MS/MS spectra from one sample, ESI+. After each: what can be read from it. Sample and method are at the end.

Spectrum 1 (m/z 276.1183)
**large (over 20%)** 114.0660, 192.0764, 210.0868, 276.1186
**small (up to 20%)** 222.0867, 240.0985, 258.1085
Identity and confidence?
Ion formula C10H18N3O6+; adduct and structure open. Retention 106 s.
Peak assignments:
- 114.0660: C4H8N3O+
- 192.0764: C9H10N3O2+
- 210.0868: C9H12N3O3+
- 222.0867: C10H12N3O3+
- 240.0985: C10H14N3O4+
- 258.1085: C10H16N3O5+
- 276.1186: C10H18N3O6+ precursor

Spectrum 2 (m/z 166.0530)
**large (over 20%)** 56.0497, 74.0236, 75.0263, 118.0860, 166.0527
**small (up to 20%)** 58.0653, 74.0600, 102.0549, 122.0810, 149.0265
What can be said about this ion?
Tentative: Methionine sulfoxide (C5H11NO3S, [M+H]+), CS(=O)CCC(N)C(=O)O, or a close isomer. Retention 108 s.
Peak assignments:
- 56.0497: C3H6N+
- 74.0236: C2H4NO2+
- 74.0600: C3H8NO+
- 102.0549: C4H8NO2+
- 149.0265: C5H9O3S+
- 166.0527: C5H12NO3S+ precursor

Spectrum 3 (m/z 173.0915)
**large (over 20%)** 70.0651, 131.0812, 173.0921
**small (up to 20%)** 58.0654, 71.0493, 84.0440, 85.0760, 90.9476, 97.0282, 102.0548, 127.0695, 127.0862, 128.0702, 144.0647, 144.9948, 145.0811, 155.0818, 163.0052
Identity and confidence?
Ion formula C7H13N2O3+; adduct and structure open. Retention 115 s.
Peak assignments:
- 58.0654: C3H8N+
- 70.0651: C4H8N+
- 71.0493: C4H7O+
- 84.0440: C4H6NO+
- 85.0760: C4H9N2+
- 97.0282: C5H5O2+
- 102.0548: C4H8NO2+
- 127.0862: C6H11N2O+
- 131.0812: C5H11N2O2+
- 144.0647: C6H10NO3+
- 155.0818: C7H11N2O2+
- 173.0921: C7H13N2O3+ precursor

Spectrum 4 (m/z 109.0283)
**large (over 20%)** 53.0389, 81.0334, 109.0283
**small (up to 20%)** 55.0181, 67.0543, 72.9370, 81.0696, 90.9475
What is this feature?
Ion formula C6H5O2+; adduct and structure open. Retention 115 s.
Structure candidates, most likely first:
- 0.27 1,4-benzoquinone, O=C1C=CC(=O)C=C1 as [M+H]+
- 0.10 5-Hydroxymethyl-2-furancarboxaldehyde, O=Cc1ccc(CO)o1 as [M+H-H2O]+
- 0.06 1,2-Benzoquinone, O=C1C=CC=CC1=O as [M+H]+
- 0.57 something else
Peak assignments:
- 53.0389: C4H5+
- 55.0181: C3H3O+
- 81.0334: C5H5O+
- 109.0283: C6H5O2+ precursor

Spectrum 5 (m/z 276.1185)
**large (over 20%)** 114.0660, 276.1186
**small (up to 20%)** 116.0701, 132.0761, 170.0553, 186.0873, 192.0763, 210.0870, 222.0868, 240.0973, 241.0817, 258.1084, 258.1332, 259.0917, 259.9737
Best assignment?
Ion formula C10H18N3O6+; adduct and structure open. Retention 121 s.
Peak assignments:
- 114.0660: C4H8N3O+
- 132.0761: C4H10N3O2+
- 170.0553: C6H8N3O3+
- 186.0873: C7H12N3O3+
- 192.0763: C9H10N3O2+
- 210.0870: C9H12N3O3+
- 222.0868: C10H12N3O3+
- 240.0973: C10H14N3O4+
- 241.0817: C10H13N2O5+
- 258.1084: C10H16N3O5+
- 259.0917: C10H15N2O6+
- 276.1186: C10H18N3O6+ precursor

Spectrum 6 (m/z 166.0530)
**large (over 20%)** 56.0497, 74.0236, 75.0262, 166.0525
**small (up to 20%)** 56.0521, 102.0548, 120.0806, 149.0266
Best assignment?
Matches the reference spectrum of Methionine sulfoxide. Formula C5H11NO3S, ion [M+H]+, structure CS(=O)CCC(N)C(=O)O. Stereochemistry is not determined. Retention 121 s.
Peak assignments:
- 56.0497: C3H6N+
- 74.0236: C2H4NO2+
- 102.0548: C4H8NO2+ (piece *CCC(N)C(=O)O)
- 149.0266: C5H9O3S+
- 166.0525: C5H12NO3S+ precursor

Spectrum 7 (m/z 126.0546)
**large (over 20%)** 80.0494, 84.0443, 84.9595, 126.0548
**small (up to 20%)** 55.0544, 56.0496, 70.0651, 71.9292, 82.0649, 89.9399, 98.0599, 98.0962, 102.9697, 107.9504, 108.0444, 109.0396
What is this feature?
Ion formula C6H8NO2+; adduct and structure open. Retention 122 s.
Peak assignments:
- 56.0496: C3H6N+
- 70.0651: C4H8N+
- 80.0494: C5H6N+
- 82.0649: C5H8N+
- 84.0443: C4H6NO+
- 98.0599: C5H8NO+
- 108.0444: C6H6NO+
- 126.0548: C6H8NO2+ precursor

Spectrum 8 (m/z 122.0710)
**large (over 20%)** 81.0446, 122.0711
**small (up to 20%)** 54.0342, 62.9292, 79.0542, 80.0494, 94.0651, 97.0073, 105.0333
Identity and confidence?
Ion formula C6H8N3+; adduct and structure open. Retention 123 s.
Peak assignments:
- 54.0342: C3H4N+
- 80.0494: C5H6N+
- 81.0446: C4H5N2+
- 122.0711: C6H8N3+ precursor

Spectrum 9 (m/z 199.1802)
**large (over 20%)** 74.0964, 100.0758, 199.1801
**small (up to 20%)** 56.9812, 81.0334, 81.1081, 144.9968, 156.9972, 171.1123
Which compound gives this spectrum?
C11H23N2O+; most likely C11H22N2O as [M+H]+. No structure assigned. Class: Organic carbonic acids and derivatives. Retention 123 s.
Structure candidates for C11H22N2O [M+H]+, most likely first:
- 0.18 3-cyclohexyl-1,1-diethylurea, CCN(CC)C(=O)NC1CCCCC1
- 0.04 3-(cyclopentylmethyl)-1,1-diethylurea, CCN(CC)C(=O)NCC1CCCC1
- 0.78 something else
Peak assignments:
- 74.0964: C4H12N+
- 81.0334: C5H5O+
- 100.0758: C5H10NO+
- 199.1801: C11H23N2O+ precursor

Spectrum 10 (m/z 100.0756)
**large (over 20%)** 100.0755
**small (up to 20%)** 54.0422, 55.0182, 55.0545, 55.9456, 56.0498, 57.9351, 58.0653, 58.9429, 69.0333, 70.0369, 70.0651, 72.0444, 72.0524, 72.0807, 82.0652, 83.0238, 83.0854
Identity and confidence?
Ion formula C5H10NO+; adduct and structure open. Retention 124 s.
Peak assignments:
- 55.0182: C3H3O+
- 55.0545: C4H7+
- 56.0498: C3H6N+
- 58.0653: C3H8N+
- 69.0333: C4H5O+
- 70.0651: C4H8N+
- 72.0444: C3H6NO+
- 72.0807: C4H10N+
- 82.0652: C5H8N+
- 100.0755: C5H10NO+ precursor

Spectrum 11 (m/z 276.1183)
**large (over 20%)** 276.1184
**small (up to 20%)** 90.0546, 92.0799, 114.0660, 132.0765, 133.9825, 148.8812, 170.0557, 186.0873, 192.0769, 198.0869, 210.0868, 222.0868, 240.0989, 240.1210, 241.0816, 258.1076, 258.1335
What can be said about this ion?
Tentative composition C10H18N3O6+. Retention 127 s.
Peak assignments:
- 90.0546: C3H8NO2+
- 114.0660: C4H8N3O+
- 132.0765: C4H10N3O2+
- 170.0557: C6H8N3O3+
- 186.0873: C7H12N3O3+
- 192.0769: C9H10N3O2+
- 198.0869: C8H12N3O3+
- 210.0868: C9H12N3O3+
- 222.0868: C10H12N3O3+
- 241.0816: C10H13N2O5+
- 258.1076: C10H16N3O5+
- 276.1184: C10H18N3O6+ precursor

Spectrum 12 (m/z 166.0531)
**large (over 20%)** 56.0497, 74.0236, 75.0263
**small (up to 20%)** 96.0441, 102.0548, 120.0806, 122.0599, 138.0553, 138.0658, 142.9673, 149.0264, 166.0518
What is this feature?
[M+H]+ of Methionine sulfoxide (C5H11NO3S); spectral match. CS(=O)CCC(N)C(=O)O. Retention 128 s.
Peak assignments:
- 56.0497: C3H6N+
- 74.0236: C2H4NO2+
- 102.0548: C4H8NO2+ (piece *CCC(N)C(=O)O)
- 149.0264: C5H9O3S+
- 166.0518: C5H12NO3S+ precursor

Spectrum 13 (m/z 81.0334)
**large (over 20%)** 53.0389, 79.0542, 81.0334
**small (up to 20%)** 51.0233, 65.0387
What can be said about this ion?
Ion formula C5H5O+; adduct and structure open. Retention 128 s.
Peak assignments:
- 53.0389: C4H5+
- 81.0334: C5H5O+ precursor

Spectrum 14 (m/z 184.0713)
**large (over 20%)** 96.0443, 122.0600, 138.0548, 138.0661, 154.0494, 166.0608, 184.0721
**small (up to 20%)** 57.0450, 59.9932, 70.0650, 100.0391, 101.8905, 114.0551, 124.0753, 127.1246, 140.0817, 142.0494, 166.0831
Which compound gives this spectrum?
C7H10N3O3+; most likely C7H9N3O3 as [M+H]+. No structure assigned. Retention 129 s.
Peak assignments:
- 57.0450: C2H5N2+
- 70.0650: C4H8N+
- 96.0443: C5H6NO+
- 100.0391: C4H6NO2+
- 114.0551: C5H8NO2+
- 138.0661: C6H8N3O+
- 140.0817: C6H10N3O+
- 142.0494: C6H8NO3+
- 166.0608: C7H8N3O2+
- 184.0721: C7H10N3O3+ precursor

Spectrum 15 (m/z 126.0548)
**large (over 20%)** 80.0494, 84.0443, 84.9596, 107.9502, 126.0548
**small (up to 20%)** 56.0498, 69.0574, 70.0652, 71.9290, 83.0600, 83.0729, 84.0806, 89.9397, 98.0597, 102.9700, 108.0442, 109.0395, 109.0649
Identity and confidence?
Ion formula C6H8NO2+; adduct and structure open. Retention 131 s.
Peak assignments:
- 56.0498: C3H6N+
- 70.0652: C4H8N+
- 80.0494: C5H6N+
- 84.0443: C4H6NO+
- 98.0597: C5H8NO+
- 108.0442: C6H6NO+
- 126.0548: C6H8NO2+ precursor

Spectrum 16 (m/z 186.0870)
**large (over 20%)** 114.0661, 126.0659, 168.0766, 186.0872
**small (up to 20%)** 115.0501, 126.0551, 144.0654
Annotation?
C7H12N3O3+; most likely C7H11N3O3 as [M+H]+. No structure assigned. Retention 133 s.
Structure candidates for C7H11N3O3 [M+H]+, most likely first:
- 0.09 CN1CC(=O)NC1=NCCC(=O)O
- 0.05 3-(2-amino-6-oxo-4,5-dihydropyrimidin-3-yl)propanoic acid, NC1=NC(=O)CCN1CCC(=O)O
- 0.86 something else
Peak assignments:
- 114.0661: C4H8N3O+
- 126.0551: C6H8NO2+
- 126.0659: C5H8N3O+
- 144.0654: C6H10NO3+
- 168.0766: C7H10N3O2+
- 186.0872: C7H12N3O3+ precursor

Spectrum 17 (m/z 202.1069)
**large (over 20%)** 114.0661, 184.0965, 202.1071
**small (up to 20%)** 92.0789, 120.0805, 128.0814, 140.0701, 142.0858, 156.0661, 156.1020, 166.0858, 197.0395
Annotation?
C9H16NO4+; most likely C9H15NO4 as [M+H]+. No structure assigned. Retention 135 s.
Peak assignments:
- 120.0805: C8H10N+
- 140.0701: C7H10NO2+
- 142.0858: C7H12NO2+
- 156.1020: C8H14NO2+
- 166.0858: C9H12NO2+
- 184.0965: C9H14NO3+
- 202.1071: C9H16NO4+ precursor

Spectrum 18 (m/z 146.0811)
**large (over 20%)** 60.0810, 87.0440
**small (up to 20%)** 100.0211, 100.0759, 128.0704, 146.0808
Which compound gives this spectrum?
C6H12NO3+; most likely C6H11NO3 as [M+H]+. No structure assigned. Retention 135 s.
Peak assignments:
- 60.0810: C3H10N+
- 87.0440: C4H7O2+
- 100.0759: C5H10NO+
- 128.0704: C6H10NO2+
- 146.0808: C6H12NO3+ precursor

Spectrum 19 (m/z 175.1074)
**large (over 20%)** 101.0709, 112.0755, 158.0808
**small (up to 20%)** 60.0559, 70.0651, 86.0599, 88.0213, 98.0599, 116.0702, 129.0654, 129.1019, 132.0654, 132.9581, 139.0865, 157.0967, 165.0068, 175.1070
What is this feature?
C7H15N2O3+; most likely C7H14N2O3 as [M+H]+. No structure assigned. Retention 136 s.
Structure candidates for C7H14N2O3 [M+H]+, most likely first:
- 0.20 N-Alpha-Acetyl-Ornithine, CC(=O)NC(CCCN)C(=O)O
- 0.15 4-amino-2-(propanoylamino)butanoic acid, CCC(=O)NC(CCN)C(=O)O
- 0.65 something else
Peak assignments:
- 70.0651: C4H8N+
- 86.0599: C4H8NO+
- 98.0599: C5H8NO+
- 101.0709: C4H9N2O+
- 112.0755: C6H10NO+
- 116.0702: C5H10NO2+
- 129.0654: C5H9N2O2+
- 132.0654: C5H10NO3+
- 139.0865: C7H11N2O+
- 157.0967: C7H13N2O2+
- 158.0808: C7H12NO3+
- 175.1070: C7H15N2O3+ precursor

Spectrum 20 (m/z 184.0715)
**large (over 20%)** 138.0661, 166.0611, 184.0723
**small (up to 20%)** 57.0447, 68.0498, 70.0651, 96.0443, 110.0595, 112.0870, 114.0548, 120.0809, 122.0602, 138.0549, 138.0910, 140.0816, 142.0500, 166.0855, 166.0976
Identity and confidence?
C7H10N3O3+; most likely C7H9N3O3 as [M+H]+. No structure assigned. Retention 136 s.
Peak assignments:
- 70.0651: C4H8N+
- 96.0443: C5H6NO+
- 110.0595: C6H8NO+
- 114.0548: C5H8NO2+
- 138.0661: C6H8N3O+
- 140.0816: C6H10N3O+
- 142.0500: C6H8NO3+
- 166.0611: C7H8N3O2+
- 184.0723: C7H10N3O3+ precursor

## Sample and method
Organism: Homo sapiens
This injection: method: LC-MS/MS positive, data-dependent MS2 setting IE2; extract: lyophilized; material: stool; treatment: omnivore diet
Study: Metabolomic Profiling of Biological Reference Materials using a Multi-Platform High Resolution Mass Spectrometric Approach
Tags: Metabolomics, Biofluid
Accession: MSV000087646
